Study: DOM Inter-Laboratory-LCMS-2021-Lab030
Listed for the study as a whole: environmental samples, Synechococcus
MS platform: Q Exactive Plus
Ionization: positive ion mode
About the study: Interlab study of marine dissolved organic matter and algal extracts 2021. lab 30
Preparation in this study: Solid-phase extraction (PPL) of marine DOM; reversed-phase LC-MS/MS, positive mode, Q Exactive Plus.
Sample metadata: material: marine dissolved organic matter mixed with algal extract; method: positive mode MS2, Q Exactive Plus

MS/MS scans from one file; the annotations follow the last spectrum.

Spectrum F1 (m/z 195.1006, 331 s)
large, 30-100% | 69.070 [C5H9+] 93.069 [C7H9+] 107.085 [C8H11+ (loss of C3H4O3)] 111.080 [C7H11O+ (loss of C4H4O2)] 121.100 [C9H13+ (loss of C2H2O3)] 125.095 [C8H13O+ (loss of C3H2O2)] 131.085 [C10H11+ (loss of CH2O2 + H2O)] 135.080 [C9H11O+ (loss of C2H4O2)] 135.116 137.095 [C9H13O+ (loss of C2H2O2)] 149.095 [C10H13O+ (loss of CH2O2)] 149.132 153.090 [C9H13O2+ (loss of C2H2O)] 153.126 167.106 [C10H15O2+ (loss of CO)] 177.126 195.100 [C11H15O3+ (precursor)]
medium, 5-30% | 55.018 [C3H3O+] 67.054 [C5H7+] 79.054 [C6H7+] 81.069 [C6H9+] 83.085 [C6H11+] 91.054 [C7H7+] 95.085 [C7H11+] 99.043 [C5H7O2+ (loss of C6H8O)] 113.059 [C6H9O2+ (loss of C5H6O)] 119.085 [C9H11+ (loss of C2H4O3)] 121.064 [C8H9O+ (loss of C3H6O2)] 123.080 [C8H11O+ (loss of C3H4O2)] 125.059 [C7H9O2+ (loss of C4H6O)] 125.132 139.111 [C9H15O+ (loss of C2O2)] 159.116 163.074 [C10H11O2+ (loss of CH4O)] 164.070 177.090 [C11H13O2+ (loss of H2O)]
Spectrum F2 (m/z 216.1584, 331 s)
large, 30-100% | 119.085 [C9H11+ (loss of C2H11NO3)] 121.100 [C9H13+ (loss of C2H9NO3)] 163.111 [C11H15O+ (loss of 2 H2O + NH3)] 181.121 [C11H17O2+ (loss of H2O + NH3)] 199.132 [C11H19O3+ (loss of NH3)]
medium, 5-30% | 97.064 [C6H9O+] 105.069 [C8H9+] 123.080 [C8H11O+ (loss of C3H11NO2)] 129.090 [C7H13O2+ (loss of C4H9NO)] 130.094 135.116 [C10H15+ (loss of CH7NO3)] 139.111 [C9H15O+ (loss of C2H7NO2)] 145.100 [C11H13+ (loss of H9NO3)]
small, 0-5% | 61.028 69.070 71.049 79.054 81.069 83.049 85.064 93.069 [C7H9+] 95.085 98.068 99.044 100.075 101.095 102.099 107.085 114.099 134.104 152.114 153.126 156.109 185.091 198.148 201.085
Spectrum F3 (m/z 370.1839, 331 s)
large, 30-100% | 59.049 [C3H7O+] 103.075 [C5H11O2+] 289.142 [C17H21O4+ (loss of CH7NO3)] 307.152 [C17H23O5+ (loss of CH5NO2)] 317.137 [C18H21O5+ (loss of 2 H2O + NH3)] 335.147 [C18H23O6+ (loss of H2O + NH3)] 353.157 [C18H25O7+ (loss of NH3)]
medium, 5-30% | 99.044 [C5H7O2+] 117.090 [C6H13O2+] 123.080 [C8H11O+] 161.116 [C8H17O3+] 177.090 [C11H13O2+] 189.090 [C12H13O2+] 215.106 229.121 [C15H17O2+] 233.115 [C14H17O3+] 243.137 [C16H19O2+] 247.132 [C15H19O3+] 257.116 [C16H17O3+] 261.111 [C15H17O4+] 261.147 [C16H21O3+] 271.131 [C17H19O3+ (loss of CH9NO4)] 275.091 [C15H15O5+ (loss of C3H13NO2)] 275.126 [C16H19O4+ (loss of C2H9NO3)] 293.137 [C16H21O5+ (loss of C2H7NO2)] 299.126 [C18H19O4+ (loss of H9NO3)] 303.121 [C17H19O5+ (loss of CH9NO2)] 307.116 [C16H19O6+ (loss of C2H9NO)] 317.173 321.095 321.132 [C17H21O6+ (loss of CH7NO)] 334.236 335.110 335.184 353.120 353.248
Spectrum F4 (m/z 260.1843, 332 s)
large, 30-100% | 81.069 [C6H9+] 109.064 [C7H9O+] 125.059 [C7H9O2+] 137.059 [C8H9O2+] 143.069 [C7H11O3+] 161.080 [C7H13O4+ (loss of C6H13N)] 161.132 [C12H17+ (loss of CH9NO4)] 165.090 [C10H13O2+ (loss of C3H13NO2)] 183.101 [C10H15O3+ (loss of C3H11NO)] 192.109 197.116 [C11H17O3+ (loss of C2H9NO)] 207.137 [C13H19O2+ (loss of 2 H2O + NH3)] 225.111 225.147 [C13H21O3+ (loss of H2O + NH3)] 243.122
medium, 5-30% | 69.070 [C5H9+] 95.085 [C7H11+] 97.064 [C6H9O+] 105.069 [C8H9+] 113.059 [C6H9O2+] 119.085 [C9H11+] 121.100 [C9H13+] 123.080 [C8H11O+] 127.075 [C7H11O2+] 144.065 147.116 [C11H15+] 155.070 164.115 165.127 [C11H17O+ (loss of C2H9NO3)] 168.137 [C10H18NO+ (loss of C3H8O3)] 179.142 [C12H19O+ (loss of CH7NO3)] 189.127 [C13H17O+ (loss of H9NO3)] 193.085 196.141 200.164 [C11H22NO2+ (loss of C2H4O2)] 211.095
Spectrum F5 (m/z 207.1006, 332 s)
large, 30-100% | 119.048 [C8H7O+ (loss of C4H8O2)] 119.085 [C9H11+ (loss of C3H4O3)] 133.100 [C10H13+ (loss of C2H2O3)] 147.043 [C9H7O2+ (loss of C3H8O)] 147.080 [C10H11O+ (loss of C2H4O2)] 151.111 [C10H15O+ (loss of C2O2)] 161.095 [C11H13O+ (loss of CH2O2)] 179.106 [C11H15O2+ (loss of CO)] 189.090 [C12H13O2+ (loss of H2O)] 207.100 [C12H15O3+ (precursor)]
medium, 5-30% | 55.018 [C3H3O+] 79.054 [C6H7+] 81.069 [C6H9+] 89.059 91.054 [C7H7+] 93.069 [C7H9+] 95.049 [C6H7O+] 105.069 [C8H9+] 107.085 [C8H11+] 109.064 [C7H9O+ (loss of C5H6O2)] 111.043 [C6H7O2+ (loss of C6H8O)] 113.059 [C6H9O2+ (loss of C6H6O)] 123.080 [C8H11O+ (loss of C4H4O2)] 129.069 [C10H9+ (loss of C2H6O3)] 133.064 [C9H9O+ (loss of C3H6O2)] 135.080 [C9H11O+ (loss of C3H4O2)] 137.059 [C8H9O2+ (loss of C4H6O)] 137.095 [C9H13O+ (loss of C3H2O2)] 143.085 [C11H11+ (loss of CH2O2 + H2O)] 147.116 149.095 [C10H13O+ (loss of C2H2O2)] 161.131 165.090 [C10H13O2+ (loss of C2H2O)] 165.127 171.079 [C12H11O+ (loss of 2 H2O)] 189.126
Spectrum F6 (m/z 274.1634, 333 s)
large, 30-100% | 179.106 [C11H15O2+ (loss of C2H9NO3)] 207.100 [C12H15O3+ (loss of CH9NO2)] 225.111 [C12H17O4+ (loss of CH7NO)]
medium, 5-30% | 111.043 [C6H7O2+] 151.111 [C10H15O+] 161.095 [C11H13O+] 189.090 [C12H13O2+ (loss of CH11NO3)] 197.116 [C11H17O3+ (loss of C2H7NO2)]
small, 0-5% | 55.018 85.064 97.064 107.085 115.038 119.085 129.069 133.101 147.080 [C10H11O+] 165.090 171.080 221.116 239.126 243.121 257.137
Spectrum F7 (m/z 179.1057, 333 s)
large, 30-100% | 91.054 [C7H7+ (loss of C4H8O2)] 105.069 [C8H9+ (loss of C3H6O2)] 109.064 [C7H9O+ (loss of C4H6O)] 119.085 [C9H11+ (loss of C2H4O2)] 121.064 [C8H9O+ (loss of C3H6O)] 133.100 [C10H13+ (loss of CH2O2)] 151.111 [C10H15O+ (loss of CO)] 161.095 [C11H13O+ (loss of H2O)] 179.105 [C11H15O2+ (precursor)]
medium, 5-30% | 55.018 [C3H3O+] 67.054 [C5H7+] 69.033 [C4H5O+] 79.054 [C6H7+] 81.069 [C6H9+ (loss of C5H6O2)] 83.049 [C5H7O+ (loss of C6H8O)] 93.069 [C7H9+ (loss of C4H6O2)] 95.049 [C6H7O+ (loss of C5H8O)] 95.085 [C7H11+ (loss of C4H4O2)] 97.064 [C6H9O+ (loss of C5H6O)] 107.049 [C7H7O+ (loss of C4H8O)] 107.085 [C8H11+ (loss of C3H4O2)] 109.101 [C8H13+ (loss of C3H2O2)] 117.069 [C9H9+ (loss of C2H6O2)] 119.048 [C8H7O+ (loss of C3H8O)] 121.100 [C9H13+ (loss of C2H2O2)] 123.080 [C8H11O+ (loss of C3H4O)] 123.116 [C9H15+ (loss of C2O2)] 133.064 [C9H9O+ (loss of C2H6O)] 135.080 [C9H11O+ (loss of C2H4O)] 137.059 [C8H9O2+ (loss of C3H6)] 137.095 [C9H13O+ (loss of C2H2O)] 143.085 [C11H11+ (loss of 2 H2O)] 147.080 [C10H11O+ (loss of CH4O)] 151.075 [C9H11O2+ (loss of C2H4)] 161.059
small, 0-5% | 161.131
Spectrum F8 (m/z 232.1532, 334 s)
large, 30-100% | 129.090 [C7H13O2+] 155.106 [C9H15O2+ (loss of C2H7NO2)] 157.085 [C8H13O3+ (loss of C3H9NO)] 215.127 [C11H19O4+ (loss of NH3)]
medium, 5-30% | 83.049 [C5H7O+] 95.085 [C7H11+] 97.064 [C6H9O+] 101.096 [C6H13O+] 109.100 [C8H13+] 111.043 [C6H7O2+] 113.095 [C7H13O+] 115.038 [C5H7O3+] 115.075 [C6H11O2+] 133.101 [C10H13+ (loss of CH9NO4)] 137.095 [C9H13O+ (loss of C2H9NO3)] 143.070 [C7H11O3+ (loss of C4H11NO)] 151.111 [C10H15O+ (loss of CH7NO3)] 165.090 [C10H13O2+ (loss of CH9NO2)] 172.075 197.116 [C11H17O3+ (loss of H2O + NH3)] 201.111 [C10H17O4+ (loss of CH5N)] 204.064
small, 0-5% | 55.054 69.070 [C5H9+] 81.069 93.069 101.059 119.085 123.116 129.053 [C6H9O3+] 161.082 173.058 173.095 179.106 [C11H15O2+ (loss of 2 H2O + NH3)] 186.090 187.111
Spectrum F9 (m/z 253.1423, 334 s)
large, 30-100% | 95.049 [C6H7O+] 113.059 [C6H9O2+] 123.080 [C8H11O+] 189.126 [C13H17O+ (loss of CH2O2 + H2O)] 193.085 [C11H13O3+ (loss of C3H8O)] 207.137 [C13H19O2+ (loss of CH2O2)] 217.121 [C14H17O2+ (loss of 2 H2O)] 235.131 [C14H19O3+ (loss of H2O)] 253.141 [C14H21O4+ (precursor)]
medium, 5-30% | 99.043 [C5H7O2+] 105.069 [C8H9+] 107.085 [C8H11+] 109.064 [C7H9O+] 111.043 [C6H7O2+] 119.085 [C9H11+] 121.064 [C8H9O+] 121.100 [C9H13+] 125.059 [C7H9O2+] 133.100 [C10H13+] 135.080 [C9H11O+] 147.080 [C10H11O+] 147.116 [C11H15+] 149.095 [C10H13O+] 151.075 [C9H11O2+] 161.095 [C11H13O+ (loss of C3H8O3)] 161.132 [C12H17+ (loss of C2H4O4)] 163.074 [C10H11O2+ (loss of C4H10O2)] 165.090 [C10H13O2+ (loss of C4H8O2)] 171.116 [C13H15+ (loss of CH6O4)] 175.074 [C11H11O2+ (loss of C3H10O2)] 175.111 [C12H15O+ (loss of C2H6O3)] 179.069 [C10H11O3+ (loss of C4H10O)] 193.121 [C12H17O2+ (loss of C2H4O2)] 207.100 [C12H15O3+ (loss of C2H6O)] 221.079 221.116 [C13H17O3+ (loss of CH4O)]
Spectrum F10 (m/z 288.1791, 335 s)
large, 30-100% | 95.049 [C6H7O+] 221.116 [C13H17O3+ (loss of CH9NO2)] 235.132 [C14H19O3+ (loss of 2 H2O + NH3)] 253.142 [C14H21O4+ (loss of H2O + NH3)]
medium, 5-30% | 99.043 [C5H7O2+] 121.064 [C8H9O+] 135.080 [C9H11O+] 161.095 [C11H13O+] 163.074 175.111 [C12H15O+] 189.126 [C13H17O+ (loss of CH9NO4)] 193.121 [C12H17O2+ (loss of C2H9NO3)] 195.101 [C11H15O3+ (loss of C3H11NO2)] 203.106 [C13H15O2+ (loss of CH11NO3)] 207.137 [C13H19O2+ (loss of CH7NO3)] 217.121 [C14H17O2+ (loss of H9NO3)] 239.126 [C13H19O4+ (loss of CH7NO)]
small, 0-5% | 79.054 117.069 125.095 127.075 [C7H11O2+] 133.101 135.116 139.074 147.116 151.075 165.090 181.085 193.085 [C11H13O3+ (loss of C3H13NO2)] 211.095 221.080 225.111 239.091 253.108 271.117 271.150
Spectrum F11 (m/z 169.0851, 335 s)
large, 30-100% | 81.069 [C6H9+ (loss of C3H4O3)] 109.064 [C7H9O+ (loss of C2H4O2)] 123.080 [C8H11O+ (loss of CH2O2)]
medium, 5-30% | 95.085 [C7H11+ (loss of C2H2O3)] 111.043 [C6H7O2+ (loss of C3H6O)] 123.116 127.075 [C7H11O2+ (loss of C2H2O)] 141.090 [C8H13O2+ (loss of CO)] 169.085 [C9H13O3+ (precursor)]
small, 0-5% | 55.054 57.033 67.054 69.033 69.070 79.054 83.049 93.069 95.049 99.044 99.080 [C6H11O+ (loss of C3H2O2)] 105.070 107.085 109.101 110.067 111.080 113.059 133.101 137.059 141.069 151.075 151.111
Spectrum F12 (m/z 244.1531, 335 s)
large, 30-100% | 169.085 [C9H13O3+ (loss of C3H9NO)]
medium, 5-30% | 109.064 [C7H9O+] 123.080 [C8H11O+] 143.106 [C8H15O2+]
small, 0-5% | 71.049 81.069 107.085 111.044 114.127 121.101 125.095 127.075 133.100 141.090 150.127 151.111 166.093 167.106 173.131 181.121 191.142 209.117 209.152 227.126 [C12H19O4+ (loss of NH3)]
Spectrum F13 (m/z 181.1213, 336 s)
large, 30-100% | 57.034 [C3H5O+] 93.069 [C7H9+ (loss of C4H8O2)] 107.085 [C8H11+ (loss of C3H6O2)] 109.064 [C7H9O+ (loss of C4H8O)] 121.064 [C8H9O+ (loss of C3H8O)] 121.101 [C9H13+ (loss of C2H4O2)] 123.080 [C8H11O+ (loss of C3H6O)] 139.111 [C9H15O+ (loss of C2H2O)] 163.111 [C11H15O+ (loss of H2O)] 181.121 [C11H17O2+ (precursor)]
medium, 5-30% | 67.054 [C5H7+] 73.034 79.054 [C6H7+] 81.069 [C6H9+] 83.049 [C5H7O+ (loss of C6H10O)] 91.054 [C7H7+ (loss of C4H10O2)] 95.048 [C6H7O+ (loss of C5H10O)] 95.085 [C7H11+ (loss of C4H6O2)] 97.064 [C6H9O+ (loss of C5H8O)] 105.069 [C8H9+ (loss of C3H8O2)] 107.048 [C7H7O+ (loss of C4H10O)] 109.101 [C8H13+ (loss of C3H4O2)] 111.043 [C6H7O2+ (loss of C5H10)] 111.080 [C7H11O+ (loss of C4H6O)] 111.967 119.085 [C9H11+ (loss of C2H6O2)] 125.059 [C7H9O2+ (loss of C4H8)] 125.095 [C8H13O+ (loss of C3H4O)] 135.080 [C9H11O+ (loss of C2H6O)] 135.116 [C10H15+ (loss of CH2O2)] 139.075 [C8H11O2+ (loss of C3H6)] 145.100 [C11H13+ (loss of 2 H2O)] 149.058 150.090 153.090 [C9H13O2+ (loss of C2H4)] 163.075
Spectrum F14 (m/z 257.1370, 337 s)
large, 30-100% | 83.049 [C5H7O+] 95.085 [C7H11+] 99.080 [C6H11O+] 109.064 [C7H9O+] 119.085 [C9H11+] 123.043 [C7H7O2+] 123.080 [C8H11O+] 127.075 [C7H11O2+] 133.100 [C10H13+] 137.059 [C8H9O2+] 137.095 [C9H13O+] 161.095 [C11H13O+ (loss of C2H8O4)] 165.090 [C10H13O2+ (loss of C3H8O3)] 179.106 [C11H15O2+ (loss of C2H6O3)] 189.090 [C12H13O2+ (loss of CH8O3)] 197.116 [C11H17O3+ (loss of C2H4O2)] 207.100 [C12H15O3+ (loss of CH6O2)] 211.132 [C12H19O3+ (loss of CH2O2)] 225.111 [C12H17O4+ (loss of CH4O)]
medium, 5-30% | 81.069 [C6H9+] 93.069 [C7H9+] 97.064 [C6H9O+] 99.044 [C5H7O2+] 107.085 [C8H11+] 109.101 [C8H13+] 113.059 [C6H9O2+] 139.075 [C8H11O2+] 147.080 [C10H11O+] 151.075 [C9H11O2+] 165.054 179.070 [C10H11O3+ (loss of C3H10O2)] 183.100 [C10H15O3+ (loss of C3H6O2)] 193.121 [C12H17O2+ (loss of CH2O2 + H2O)] 221.116 [C13H17O3+ (loss of 2 H2O)] 239.125 257.134
Spectrum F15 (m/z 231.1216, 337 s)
large, 30-100% | 139.075 [C8H11O2+ (loss of C3H8O3)] 167.069 [C9H11O3+ (loss of C2H8O2)]
medium, 5-30% | 125.059 [C7H9O2+]
small, 0-5% | 97.064 111.080 115.075 123.116 157.085 167.142 168.073 185.080 189.127 199.095 [C10H15O4+ (loss of CH4O)]
Spectrum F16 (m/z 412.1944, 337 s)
large, 30-100% | 331.152 [C19H23O5+ (loss of CH7NO3)] 349.163 [C19H25O6+ (loss of CH5NO2)] 359.147 [C20H23O6+ (loss of 2 H2O + NH3)] 377.157 [C20H25O7+ (loss of H2O + NH3)] 395.169 412.200
medium, 5-30% | 73.059 171.115 [C13H15+] 215.105 [C14H15O2+] 217.122 [C14H17O2+] 225.126 [C16H17O+] 229.122 [C15H17O2+] 243.136 [C16H19O2+] 253.121 [C17H17O2+] 257.116 258.185 270.183 [C18H24NO+] 271.131 [C17H19O3+] 275.126 [C16H19O4+] 285.147 [C18H21O3+] 289.141 [C17H21O4+] 299.126 [C18H19O4+] 303.157 [C18H23O4+] 313.142 [C19H21O4+ (loss of CH9NO4)] 317.137 [C18H21O5+ (loss of C2H9NO3)] 327.121 [C19H19O5+ (loss of CH11NO3)] 331.188 335.147 [C18H23O6+ (loss of C2H7NO2)] 341.137 [C20H21O5+ (loss of H9NO3)] 345.131 [C19H21O6+ (loss of CH9NO2)] 349.125 [C18H21O7+ (loss of C2H9NO)] 359.184 363.141 [C19H23O7+ (loss of CH7NO)] 377.120 377.196 395.129
Spectrum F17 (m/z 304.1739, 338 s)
large, 30-100% | 209.116 [C12H17O3+ (loss of C2H9NO3)] 237.111 [C13H17O4+ (loss of CH9NO2)] 251.126 [C14H19O4+ (loss of 2 H2O + NH3)]
medium, 5-30% | 95.049 [C6H7O+] 135.080 [C9H11O+] 163.111 [C11H15O+] 177.090 [C11H13O2+] 191.106 [C12H15O2+] 195.101 [C11H15O3+] 204.174 219.100 [C13H15O3+ (loss of CH11NO3)] 269.137 [C14H21O5+ (loss of H2O + NH3)]
small, 0-5% | 81.070 97.065 99.044 107.086 109.065 111.043 [C6H7O2+] 113.060 125.059 127.075 131.086 135.044 145.101 149.096 [C10H13O+] 167.070 173.096 182.117 201.091 223.133 227.127 [C12H19O4+ (loss of C2H7NO2)] 255.121 286.108 286.144 286.179 286.216
Spectrum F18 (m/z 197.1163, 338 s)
large, 30-100% | 119.085 [C9H11+ (loss of C2H6O3)] 123.080 [C8H11O+ (loss of C3H6O2)] 137.095 [C9H13O+ (loss of C2H4O2)] 151.111 [C10H15O+ (loss of CH2O2)] 179.106 [C11H15O2+ (loss of H2O)] 197.116 [C11H17O3+ (precursor)]
medium, 5-30% | 55.018 [C3H3O+] 67.054 [C5H7+] 81.069 [C6H9+] 85.064 [C5H9O+] 87.044 91.054 [C7H7+] 93.069 [C7H9+] 95.049 [C6H7O+] 95.085 [C7H11+] 105.069 [C8H9+ (loss of C3H8O3)] 107.085 [C8H11+ (loss of C3H6O3)] 109.064 [C7H9O+ (loss of C4H8O2)] 109.101 [C8H13+ (loss of C3H4O3)] 115.038 121.064 [C8H9O+ (loss of C3H8O2)] 121.100 [C9H13+ (loss of C2H4O3)] 123.116 [C9H15+ (loss of C2H2O3)] 133.100 [C10H13+ (loss of CH2O2 + H2O)] 137.059 [C8H9O2+ (loss of C3H8O)] 139.075 147.080 [C10H11O+ (loss of CH6O2)] 161.095 [C11H13O+ (loss of 2 H2O)] 165.090 [C10H13O2+ (loss of CH4O)]
small, 0-5% | 69.033 [C4H5O+] 71.049 79.054 [C6H7+] 123.044 [C7H7O2+ (loss of C4H10O)] 135.080 155.106 165.054

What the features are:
F1 (195.1006): The ion is C11H15O3+.
F2 (216.1584): Likely formula C11H18O3 ([M+NH4]+, ion C11H22NO3+).
Chance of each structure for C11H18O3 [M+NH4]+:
- 5-(6-oxoheptyl)oxolan-2-one, CC(=O)CCCCCC1CCC(=O)O1: 30%
- undecane-2,5,10-trione, CC(=O)CCCCC(=O)CCC(C)=O: 12%
- CC(=O)CCCCC1OC(=O)CC1C (in silico): 4%
- none of these: 54%
F3 (370.1839): Likely formula C18H24O7 ([M+NH4]+, ion C18H28NO7+).
F4 (260.1843): The ion is C13H26NO4+.
F5 (207.1006): The ion is C12H15O3+.
F6 (274.1634): The ion is C13H24NO5+.
F7 (179.1057): The ion is C11H15O2+.
F8 (232.1532): The ion is C11H22NO4+.
F9 (253.1423): The ion is C14H21O4+.
F10 (288.1791): The ion is C14H26NO5+.
F11 (169.0851): The ion is C9H13O3+.
F12 (244.1531): The ion is C12H22NO4+.
F13 (181.1213): The ion is C11H17O2+.
F14 (257.1370): The ion is C13H21O5+.
F15 (231.1216): Likely formula C11H18O5 ([M+H]+, ion C11H19O5+).
F16 (412.1944): Likely formula C20H26O8 ([M+NH4]+, ion C20H30NO8+).
F17 (304.1739): The ion is C14H26NO6+.
F18 (197.1163): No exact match. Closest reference: Methyl jasmonate, CCC=CCC1C(=O)CCC1CC(=O)OC ([M+H]+ 225.1485), shifted by -28.0313 (-C2H4). Formula C11H16O3, [M+H]+. The scaffold is a hypothesis. Possibly an in-source product of F14.
